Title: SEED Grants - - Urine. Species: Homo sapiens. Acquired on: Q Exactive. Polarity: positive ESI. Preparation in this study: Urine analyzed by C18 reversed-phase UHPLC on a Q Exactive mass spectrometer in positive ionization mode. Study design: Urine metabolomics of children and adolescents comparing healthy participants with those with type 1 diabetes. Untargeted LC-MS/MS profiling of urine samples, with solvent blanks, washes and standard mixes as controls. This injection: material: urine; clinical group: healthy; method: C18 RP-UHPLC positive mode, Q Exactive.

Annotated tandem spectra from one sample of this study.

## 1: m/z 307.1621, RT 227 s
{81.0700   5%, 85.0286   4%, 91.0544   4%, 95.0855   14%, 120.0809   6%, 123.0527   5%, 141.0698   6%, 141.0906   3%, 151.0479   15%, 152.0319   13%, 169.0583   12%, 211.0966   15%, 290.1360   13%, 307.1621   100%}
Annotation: Ion C14H24N2NaO4+, likely [M+Na]+ of C14H24N2O4; structure open. Likely class: Carboxylic acids and derivatives.
Annotated peaks: 81.0700 = C6H9+; 85.0286 = C4H5O2+; 91.0544 = C7H7+; 95.0855 = C7H11+; 120.0809 = C8H10N+ (loss of C6H14NNaO4); 123.0527 = C4H8N2NaO+ (loss of C10H16O3); 141.0698 = C11H9+ (loss of C3H15N2NaO4); 141.0906 = C8H13O2+ (loss of C6H11N2NaO2); 151.0479 = C5H8N2NaO2+ (loss of C9H16O2); 152.0319 = C5H7NNaO3+ (loss of C9H17NO); 169.0583 = C5H10N2NaO3+ (loss of C9H14O); 211.0966 = C11H15O4+ (loss of C3H9N2Na); 290.1360 = C14H21NNaO4+ (loss of NH3); 307.1621 = C14H24N2NaO4+ (precursor)

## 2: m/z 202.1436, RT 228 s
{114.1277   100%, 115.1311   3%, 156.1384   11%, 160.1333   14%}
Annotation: The ion is C10H20NO3+. Likely class: Carboxylic acids and derivatives.
Annotated peaks: 114.1277 = C7H16N+ (loss of C3H4O3); 156.1384 = C9H18NO+ (loss of CH2O2); 160.1333 = C8H18NO2+ (loss of C2H2O)

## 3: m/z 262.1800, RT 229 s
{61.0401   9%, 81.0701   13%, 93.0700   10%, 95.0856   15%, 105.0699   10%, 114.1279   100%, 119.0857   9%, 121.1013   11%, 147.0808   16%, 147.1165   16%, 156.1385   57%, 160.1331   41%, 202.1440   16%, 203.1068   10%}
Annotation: Ion formula probably C16H24NO2+.
Annotated peaks: 81.0701 = C6H9+ (loss of C10H15NO2); 93.0700 = C7H9+ (loss of C9H15NO2); 95.0856 = C7H11+ (loss of C9H13NO2); 105.0699 = C8H9+ (loss of C8H15NO2); 114.1279 = C7H16N+ (loss of C9H8O2); 119.0857 = C9H11+ (loss of C7H13NO2); 121.1013 = C9H13+ (loss of C7H11NO2); 147.0808 = C10H11O+ (loss of C6H13NO); 147.1165 = C11H15+ (loss of C5H9NO2); 156.1385 = C9H18NO+ (loss of C7H6O); 160.1331 = C8H18NO2+ (loss of C8H6); 203.1068 = C13H15O2+ (loss of C3H9N)

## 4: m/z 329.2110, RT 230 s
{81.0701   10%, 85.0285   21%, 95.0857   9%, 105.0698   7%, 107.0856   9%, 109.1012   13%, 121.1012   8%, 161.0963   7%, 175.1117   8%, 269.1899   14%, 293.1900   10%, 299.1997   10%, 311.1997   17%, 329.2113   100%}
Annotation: The ion is C21H29O3+.
Annotated peaks: 81.0701 = C6H9+; 85.0285 = C4H5O2+; 95.0857 = C7H11+; 105.0698 = C8H9+; 107.0856 = C8H11+; 109.1012 = C8H13+; 121.1012 = C9H13+; 161.0963 = C11H13O+ (loss of C10H16O2); 175.1117 = C12H15O+ (loss of C9H14O2); 269.1899 = C19H25O+ (loss of C2H4O2); 293.1900 = C21H25O+ (loss of 2 H2O); 299.1997 = C20H27O2+ (loss of CH2O); 311.1997 = C21H27O2+ (loss of H2O); 329.2113 = C21H29O3+ (precursor)

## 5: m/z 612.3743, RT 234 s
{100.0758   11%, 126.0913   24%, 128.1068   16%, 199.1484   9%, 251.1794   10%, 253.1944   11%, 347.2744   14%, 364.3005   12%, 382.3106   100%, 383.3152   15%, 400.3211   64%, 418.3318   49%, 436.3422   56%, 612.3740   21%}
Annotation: Ion C32H54NO10+, likely [M+H]+ of C32H53NO10; structure open. Likely class: Steroids and steroid derivatives.
Annotated peaks: 100.0758 = C5H10NO+; 126.0913 = C7H12NO+; 128.1068 = C7H14NO+; 199.1484 = C15H19+; 251.1794 = C19H23+; 253.1944 = C19H25+; 382.3106 = C26H40NO+; 400.3211 = C26H42NO2+; 418.3318 = C26H44NO3+ (loss of C6H10O7); 436.3422 = C26H46NO4+ (loss of C6H8O6); 612.3740 = C32H54NO10+ (precursor)

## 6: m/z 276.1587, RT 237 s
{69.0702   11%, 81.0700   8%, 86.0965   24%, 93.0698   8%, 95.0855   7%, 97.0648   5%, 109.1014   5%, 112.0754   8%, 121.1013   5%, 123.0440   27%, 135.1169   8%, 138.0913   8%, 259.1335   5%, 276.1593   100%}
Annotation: Ion formula probably C16H22NO3+.
Annotated peaks: 69.0702 = C5H9+; 81.0700 = C6H9+ (loss of C10H13NO3); 86.0965 = C5H12N+ (loss of C11H10O3); 93.0698 = C7H9+ (loss of C9H13NO3); 95.0855 = C7H11+ (loss of C9H11NO3); 97.0648 = C6H9O+ (loss of C10H13NO2); 109.1014 = C8H13+ (loss of C8H9NO3); 112.0754 = C6H10NO+ (loss of C10H12O2); 121.1013 = C9H13+ (loss of C7H9NO3); 123.0440 = C7H7O2+ (loss of C9H15NO); 135.1169 = C10H15+ (loss of C6H7NO3); 138.0913 = C8H12NO+ (loss of C8H10O2); 259.1335 = C16H19O3+ (loss of NH3); 276.1593 = C16H22NO3+ (precursor)

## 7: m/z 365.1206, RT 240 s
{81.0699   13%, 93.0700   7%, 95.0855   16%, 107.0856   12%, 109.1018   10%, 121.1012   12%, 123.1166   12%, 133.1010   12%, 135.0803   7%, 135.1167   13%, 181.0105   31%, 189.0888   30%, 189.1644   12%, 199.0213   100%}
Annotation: Ion C16H22NaO8+, likely [M+Na]+ of C16H22O8; structure open.
Annotated peaks: 81.0699 = C6H9+; 93.0700 = C7H9+; 95.0855 = C7H11+; 107.0856 = C8H11+; 109.1018 = C8H13+; 121.1012 = C9H13+; 123.1166 = C9H15+; 133.1010 = C10H13+; 135.0803 = C9H11O+; 135.1167 = C10H15+; 181.0105 = C6H6NaO5+ (loss of C10H16O3); 189.0888 = C10H14NaO2+ (loss of C6H8O6); 199.0213 = C6H8NaO6+ (loss of C10H14O2)

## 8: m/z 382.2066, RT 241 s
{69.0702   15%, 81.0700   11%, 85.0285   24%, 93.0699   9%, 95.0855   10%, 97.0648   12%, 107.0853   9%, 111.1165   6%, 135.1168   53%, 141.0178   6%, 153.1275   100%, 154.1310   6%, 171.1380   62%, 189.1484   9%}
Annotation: Ion C16H32NO9+, likely [M+NH4]+ of C16H28O9; structure open.
Annotated peaks: 69.0702 = C5H9+; 81.0700 = C6H9+; 85.0285 = C4H5O2+; 93.0699 = C7H9+; 95.0855 = C7H11+; 97.0648 = C6H9O+; 107.0853 = C8H11+; 111.1165 = C8H15+; 135.1168 = C10H15+; 141.0178 = C6H5O4+; 153.1275 = C10H17O+; 171.1380 = C10H19O2+; 189.1484 = C10H21O3+ (loss of C6H11NO6)

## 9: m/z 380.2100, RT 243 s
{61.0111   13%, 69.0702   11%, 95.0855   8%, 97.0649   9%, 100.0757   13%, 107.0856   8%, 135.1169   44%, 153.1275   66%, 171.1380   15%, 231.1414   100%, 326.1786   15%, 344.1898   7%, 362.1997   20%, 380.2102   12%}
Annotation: Ion formula probably C17H34NO6S+.
Annotated peaks: 61.0111 = C2H5S+; 69.0702 = C5H9+; 95.0855 = C7H11+; 97.0649 = C6H9O+; 100.0757 = C5H10NO+; 107.0856 = C8H11+; 135.1169 = C10H15+; 153.1275 = C10H17O+; 171.1380 = C10H19O2+; 231.1414 = C12H23O2S+ (loss of C5H11NO4); 326.1786 = C17H28NO3S+ (loss of 3 H2O); 344.1898 = C17H30NO4S+ (loss of 2 H2O); 362.1997 = C17H32NO5S+ (loss of H2O); 380.2102 = C17H34NO6S+ (precursor)

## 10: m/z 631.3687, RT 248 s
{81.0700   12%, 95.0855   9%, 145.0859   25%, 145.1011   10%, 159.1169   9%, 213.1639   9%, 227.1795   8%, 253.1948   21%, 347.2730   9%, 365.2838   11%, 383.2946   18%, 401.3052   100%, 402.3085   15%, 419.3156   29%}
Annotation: Ion C32H55O12+, likely [M+H]+ of C32H54O12; structure open. Likely class: Steroids and steroid derivatives.
Annotated peaks: 81.0700 = C6H9+; 95.0855 = C7H11+; 145.0859 = C7H13O3+; 145.1011 = C11H13+; 159.1169 = C12H15+; 213.1639 = C16H21+; 227.1795 = C17H23+; 253.1948 = C19H25+; 401.3052 = C26H41O3+; 419.3156 = C26H43O4+

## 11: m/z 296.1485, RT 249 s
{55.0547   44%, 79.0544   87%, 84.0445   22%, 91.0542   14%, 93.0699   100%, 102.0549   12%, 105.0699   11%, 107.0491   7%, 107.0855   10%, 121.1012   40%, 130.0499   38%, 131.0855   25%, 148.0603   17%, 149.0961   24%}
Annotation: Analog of FA 10:3 amide of glutamine; mass difference +0.9840, +O -HN. Ion C15H22NO5+, neutral C15H21NO5. The scaffold is a hypothesis.
Annotated peaks: 55.0547 = C4H7+; 79.0544 = C6H7+; 84.0445 = C4H6NO+; 91.0542 = C7H7+; 93.0699 = C7H9+; 102.0549 = C4H8NO2+ (loss of C11H14O3); 105.0699 = C8H9+ (loss of C7H13NO5); 107.0491 = C7H7O+ (loss of C8H15NO4); 107.0855 = C8H11+ (loss of C7H11NO5); 121.1012 = C9H13+ (loss of C6H9NO5); 130.0499 = C5H8NO3+ (loss of C10H14O2); 131.0855 = C10H11+ (loss of C5H11NO5); 148.0603 = C5H10NO4+ (loss of C10H12O); 149.0961 = C10H13O+ (loss of C5H9NO4)

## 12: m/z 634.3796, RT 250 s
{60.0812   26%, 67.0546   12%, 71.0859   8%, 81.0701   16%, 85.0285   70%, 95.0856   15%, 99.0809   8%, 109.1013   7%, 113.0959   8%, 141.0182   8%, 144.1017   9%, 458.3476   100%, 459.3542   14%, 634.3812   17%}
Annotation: Ion C31H56NO12+, likely [M+H]+ of C31H55NO12; structure open. Likely class: Fatty Acyls.
Annotated peaks: 60.0812 = C3H10N+; 67.0546 = C5H7+; 71.0859 = C5H11+; 81.0701 = C6H9+; 85.0285 = C4H5O2+; 95.0856 = C7H11+; 99.0809 = C6H11O+; 109.1013 = C8H13+; 113.0959 = C7H13O+; 141.0182 = C6H5O4+; 144.1017 = C7H14NO2+; 458.3476 = C25H48NO6+ (loss of C6H8O6); 634.3812 = C31H56NO12+ (precursor)
